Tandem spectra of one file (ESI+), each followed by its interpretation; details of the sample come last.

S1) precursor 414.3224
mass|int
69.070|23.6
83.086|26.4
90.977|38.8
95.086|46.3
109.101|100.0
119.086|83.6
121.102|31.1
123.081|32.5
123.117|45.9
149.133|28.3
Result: Ion C23H44NO5+, likely [M+NH4]+ of C23H40O5; structure open. Estimated probability 0.97. Retention 360 s.
Peak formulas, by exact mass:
149.133: C11H17+
123.117: C9H15+
119.086: C9H11+
109.101: C8H13+
95.086: C7H11+
83.086: C6H11+
69.070: C5H9+

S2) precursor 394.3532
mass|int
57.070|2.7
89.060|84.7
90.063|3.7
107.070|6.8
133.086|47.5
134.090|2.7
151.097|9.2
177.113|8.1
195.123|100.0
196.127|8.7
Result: Ion C21H48NO5+, likely [M+NH4]+ of C21H44O5; structure open. Class: Organooxygen compounds. Estimated probability 0.98. Retention 378 s.
Peak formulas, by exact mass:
195.123: C8H19O5+
151.097: C6H15O4+
107.070: C4H11O3+
Possible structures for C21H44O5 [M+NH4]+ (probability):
2-[2-[2-(2-tridecoxyethoxy)ethoxy]ethoxy]ethanol, CCCCCCCCCCCCCOCCOCCOCCOCCO 0.13
2-[2-[2-(2-tridecan-7-yloxyethoxy)ethoxy]ethoxy]ethanol, CCCCCCC(CCCCCC)OCCOCCOCCOCCO 0.06
CCCCCCCCCCCC(C)OCCOCCOCCOCCO (in silico) 0.04
none of these 0.77

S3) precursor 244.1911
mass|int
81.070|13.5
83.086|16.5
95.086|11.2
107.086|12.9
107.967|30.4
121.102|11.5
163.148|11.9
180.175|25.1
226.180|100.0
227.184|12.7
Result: Ion C13H26NO3+, likely [M+H]+ of C13H25NO3; structure open. Class: Fatty Acyls. Estimated probability 0.94. Retention 356 s.
Peak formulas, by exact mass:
226.180: C13H24NO2+ loss of H2O
180.175: C12H22N+ loss of CH2O2 + H2O
163.148: C12H19+ loss of CH7NO3
107.086: C8H11+
95.086: C7H11+
83.086: C6H11+
81.070: C6H9+
Possible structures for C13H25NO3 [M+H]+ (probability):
13-amino-13-oxotridecanoic acid, NC(=O)CCCCCCCCCCCC(=O)O (in silico) 0.13
N-Undecanoylglycine, CCCCCCCCCCC(=O)NCC(=O)O 0.05
none of these 0.82

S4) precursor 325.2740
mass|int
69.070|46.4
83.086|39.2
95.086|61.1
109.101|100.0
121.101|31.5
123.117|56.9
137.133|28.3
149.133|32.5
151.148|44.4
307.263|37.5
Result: The ion is C20H37O3+. Estimated probability 0.99. Retention 349 s.
Peak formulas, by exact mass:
307.263: C20H35O2+ loss of H2O
151.148: C11H19+
149.133: C11H17+
137.133: C10H17+
123.117: C9H15+
109.101: C8H13+
95.086: C7H11+
83.086: C6H11+
69.070: C5H9+

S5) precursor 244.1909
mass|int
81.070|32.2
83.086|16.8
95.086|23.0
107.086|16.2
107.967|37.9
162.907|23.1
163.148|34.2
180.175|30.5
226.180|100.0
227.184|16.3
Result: Ion C13H26NO3+, likely [M+H]+ of C13H25NO3; structure open. Class: Fatty Acyls. Estimated probability 0.93. Retention 411 s.
Peak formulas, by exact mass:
226.180: C13H24NO2+ loss of H2O
180.175: C12H22N+ loss of CH2O2 + H2O
163.148: C12H19+ loss of CH7NO3
107.086: C8H11+
95.086: C7H11+
83.086: C6H11+
81.070: C6H9+
Possible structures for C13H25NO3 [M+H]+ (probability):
13-amino-13-oxotridecanoic acid, NC(=O)CCCCCCCCCCCC(=O)O (in silico) 0.21
none of these 0.79

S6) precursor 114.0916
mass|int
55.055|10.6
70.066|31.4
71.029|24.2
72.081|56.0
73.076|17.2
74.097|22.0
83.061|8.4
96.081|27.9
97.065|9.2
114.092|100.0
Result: The ion is C6H12NO+. Estimated probability 1.00. Retention 389 s.
Peak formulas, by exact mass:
114.092: precursor
97.065: C6H9O+ loss of NH3
96.081: C6H10N+ loss of H2O
72.081: C4H10N+ loss of C2H2O
70.066: C4H8N+ loss of C2H4O
55.055: C4H7+ loss of C2H5NO

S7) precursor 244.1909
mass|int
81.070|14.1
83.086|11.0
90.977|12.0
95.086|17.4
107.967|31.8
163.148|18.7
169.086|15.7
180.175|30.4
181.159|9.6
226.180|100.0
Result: Ion C13H26NO3+, likely [M+H]+ of C13H25NO3; structure open. Class: Fatty Acyls. Estimated probability 0.94. Retention 367 s.
Peak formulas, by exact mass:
226.180: C13H24NO2+ loss of H2O
181.159: C12H21O+ loss of CH5NO2
180.175: C12H22N+ loss of CH2O2 + H2O
163.148: C12H19+ loss of CH7NO3
95.086: C7H11+
83.086: C6H11+
81.070: C6H9+
Possible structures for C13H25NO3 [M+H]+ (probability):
13-amino-13-oxotridecanoic acid, NC(=O)CCCCCCCCCCCC(=O)O (in silico) 0.13
N-Undecanoylglycine, CCCCCCCCCCC(=O)NCC(=O)O 0.05
none of these 0.82

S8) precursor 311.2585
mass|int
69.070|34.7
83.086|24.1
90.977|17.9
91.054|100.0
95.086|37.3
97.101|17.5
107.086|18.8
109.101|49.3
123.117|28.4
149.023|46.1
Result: The ion is C19H35O3+. Estimated probability 1.00. Retention 343 s.
Peak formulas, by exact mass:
123.117: C9H15+
109.101: C8H13+
107.086: C8H11+
97.101: C7H13+
95.086: C7H11+
91.054: C7H7+
83.086: C6H11+
69.070: C5H9+

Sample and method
Organism: Mus musculus
Instrument: Q Exactive
Preparation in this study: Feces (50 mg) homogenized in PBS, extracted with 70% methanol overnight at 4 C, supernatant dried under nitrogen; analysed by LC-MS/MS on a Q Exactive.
Material: feces
Treatment: mono-colonized with Bacteroides massiliensis
Study: Mono-Colonized GF Reporter Mice
MassIVE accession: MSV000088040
